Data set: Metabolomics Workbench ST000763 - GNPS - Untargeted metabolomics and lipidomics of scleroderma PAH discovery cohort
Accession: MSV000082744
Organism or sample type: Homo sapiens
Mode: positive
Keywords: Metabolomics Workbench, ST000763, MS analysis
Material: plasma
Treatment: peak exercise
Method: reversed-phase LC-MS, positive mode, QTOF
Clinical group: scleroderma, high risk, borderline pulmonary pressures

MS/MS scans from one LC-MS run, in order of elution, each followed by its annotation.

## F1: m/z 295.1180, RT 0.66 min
strong (>30%): 133.065 [C9H9O+] 295.119 [C15H19O6+ (precursor)]
medium (5-30%): 97.029 [C5H5O2+] 105.071 [C8H9+] 151.074 277.218
weak (<5%): 127.039 [C6H7O3+] 149.023 [C8H5O3+] 277.100 277.115
Annotation: Ion formula C15H19O6+; adduct and structure open. (p = 1.00)

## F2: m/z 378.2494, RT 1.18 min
strong (>30%): 129.018 [C5H5O4+] 185.081 [C9H13O4+] 259.155 [C13H23O5+] 361.222 [C18H33O7+ loss of NH3]
medium (5-30%): 100.112 111.008 [C5H3O3+] 139.003 157.015 256.967 257.971 279.097 287.147 378.252 [C18H36NO7+ (precursor)]
Annotation: Ion formula C18H36NO7+; adduct and structure open. Class: Carboxylic acids and derivatives. (p = 1.00)

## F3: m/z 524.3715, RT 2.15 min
strong (>30%): 184.073 [C5H15NO4P+] 524.370 [C26H55NO7P+ (precursor)]
medium (5-30%): 198.089 [C6H17NO4P+] 506.360 [C26H53NO6P+ loss of H2O]
Annotation: Ion formula C26H55NO7P+; adduct and structure open. Class: Glycerophospholipids. (p = 1.00)

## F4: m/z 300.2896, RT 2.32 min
strong (>30%): 300.288 [C18H38NO2+ (precursor)]
medium (5-30%): 62.061 [C2H8NO+] 282.281 [C18H36NO+ loss of H2O] 283.175 283.261
weak (<5%): 57.073 57.078 71.086 [C5H11+] 81.069 [C6H9+] 88.112 [C5H14N+] 102.129 [C6H16N+] 109.102 [C8H13+] 130.936 199.111 247.240 265.249 283.192 283.231
Annotation: N-acylethanolamine; NAE 16:0; C18H37NO2; [M+H]+.

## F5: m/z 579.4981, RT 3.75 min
strong (>30%): 561.490 [C36H65O4+ loss of H2O] 579.496 [C36H67O5+ (precursor)]
medium (5-30%): 279.233 [C18H31O2+] 403.341 [C23H47O5+] 419.353 [C27H47O3+] 419.386 467.140 523.182 523.192 543.469 562.485
weak (<5%): 273.217 281.250 [C18H33O2+] 293.134 429.372 433.375 507.449 577.643
Annotation: Ion formula C36H67O5+; adduct and structure open. (p = 0.92)

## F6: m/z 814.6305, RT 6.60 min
strong (>30%): 184.073 [C5H15NO4P+] 629.549 [C41H73O4+] 758.565
medium (5-30%): 185.078 186.079 755.490
weak (<5%): 187.080
Annotation: PC 38:2, C46H88NO8P, [M+H]+; phosphatidylcholine by its class-specific fragments. Only the total of carbons and double bonds is known.

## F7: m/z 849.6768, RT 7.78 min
strong (>30%): 849.677 [C48H95N2NaO6P+ (precursor)]
medium (5-30%): 666.613 790.608 [C45H86NNaO6P+ loss of C3H9N]
weak (<5%): 184.072
Annotation: [M+Na]+ of SM 43:2;O2, C48H95N2O6P. (p = 0.99)

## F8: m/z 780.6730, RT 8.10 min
strong (>30%): 780.670 [C47H90NO7+ (precursor)]
medium (5-30%): 264.269 [C18H34N+] 600.609 [C41H78NO+]
weak (<5%): 184.073 250.253 [C17H32N+] 252.265 282.278 361.274 [C23H37O3+] 389.303 [C25H41O3+] 597.480 602.630 618.620 [C41H80NO2+] 639.571 721.476 737.534 737.560 745.607 745.630
Annotation: C47H90NO7+; most likely C47H91NO8 as [M+H-H2O]+. No structure assigned. (p = 1.00)

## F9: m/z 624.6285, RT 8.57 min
strong (>30%): 606.617 [C40H80NO2+ loss of H2O] 624.628 [C40H82NO3+ (precursor)]
medium (5-30%): 284.295 [C18H38NO+] 340.357 [C22H46NO+] 588.605 [C40H78NO+ loss of 2 H2O]
weak (<5%): 266.285 [C18H36N+]
Annotation: [M+H]+ of Cer 40:0;O2, C40H81NO3. (p = 1.00)

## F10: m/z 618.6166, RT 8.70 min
strong (>30%): 618.617 [C41H80NO2+ (precursor)]
medium (5-30%): 250.252 [C17H32N+] 264.268 [C18H34N+] 600.607 [C41H78NO+ loss of H2O]
weak (<5%): 236.234 238.252 [C16H32N+] 268.265 [C17H34NO+] 282.279 [C18H36NO+] 588.604
Annotation: Lipid: Cer 41:1;O2 (C41H81NO3, [M+H-H2O]+).

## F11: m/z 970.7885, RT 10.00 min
strong (>30%): 970.784 [C63H104NO6+ (precursor)]
medium (5-30%): 623.502 [C41H67O4+] 625.519 [C41H69O4+] 649.518 [C43H69O4+] 953.753
weak (<5%): 269.225 [C20H29+] 311.237 [C22H31O+] 313.264 337.272 [C21H37O3+] 339.289 [C21H39O3+] 647.500 651.533 [C43H71O4+] 671.506 [C45H67O4+] 673.519 [C45H69O4+] 697.519 [C47H69O4+] 845.546 902.729 [C58H96NO6+ loss of C5H8]
Annotation: Ion formula C63H104NO6+; adduct and structure open. Class: Glycerolipids. (p = 0.99)

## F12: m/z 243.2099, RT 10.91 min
strong (>30%): 243.211 [C18H27+ (precursor)]
medium (5-30%): 133.102 [C10H13+] 135.117 [C10H15+] 147.116 [C11H15+ loss of C7H12] 161.132 [C12H17+ loss of C6H10] 187.150 [C14H19+ loss of C4H8]
weak (<5%): 79.057 81.071 [C6H9+] 91.053 [C7H7+] 93.071 [C7H9+] 95.090 105.073 109.103 119.085 [C9H11+] 164.988 173.135 201.123 201.161
Annotation: Ion formula C18H27+; adduct and structure open. (p = 0.92)

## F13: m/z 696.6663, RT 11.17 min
strong (>30%): 369.351 [C27H45+] 397.382 [C29H49+] 696.662 [C47H86NO2+ (precursor)]
medium (5-30%): 581.540
Annotation: [M+NH4]+ of C47H82O2: SE 29:1/18:1, CCCCCCCCC=CCCCCCCCC(=O)OC1CCC2(C)C(=CCC3C2CCC2(C)C(C(C)CCC(CC)C(C)C)CCC32)C1, or an isomer much like it. Class: Steroids and steroid derivatives. (p = 0.97).
Possible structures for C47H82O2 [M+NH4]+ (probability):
- SE 29:1/18:1, CCCCCCCCC=CCCCCCCCC(=O)OC1CCC2(C)C(=CCC3C2CCC2(C)C(C(C)CCC(CC)C(C)C)CCC32)C1 (29%)
- none of these (71%)

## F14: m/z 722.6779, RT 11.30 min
strong (>30%): 369.351 [C27H45+] 722.683 [C49H88NO2+ (precursor)]
medium (5-30%): 607.569 [C42H73NO+•] 705.486
weak (<5%): 257.225
Annotation: [M+NH4]+ of CE 22:2, C49H84O2 (rule-based lipid annotation).

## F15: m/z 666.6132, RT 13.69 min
strong (>30%): 369.351 [C27H45+] 666.616 [C45H80NO2+ (precursor)]
Annotation: Precursor ion composition C45H80NO2+; no structure assigned.
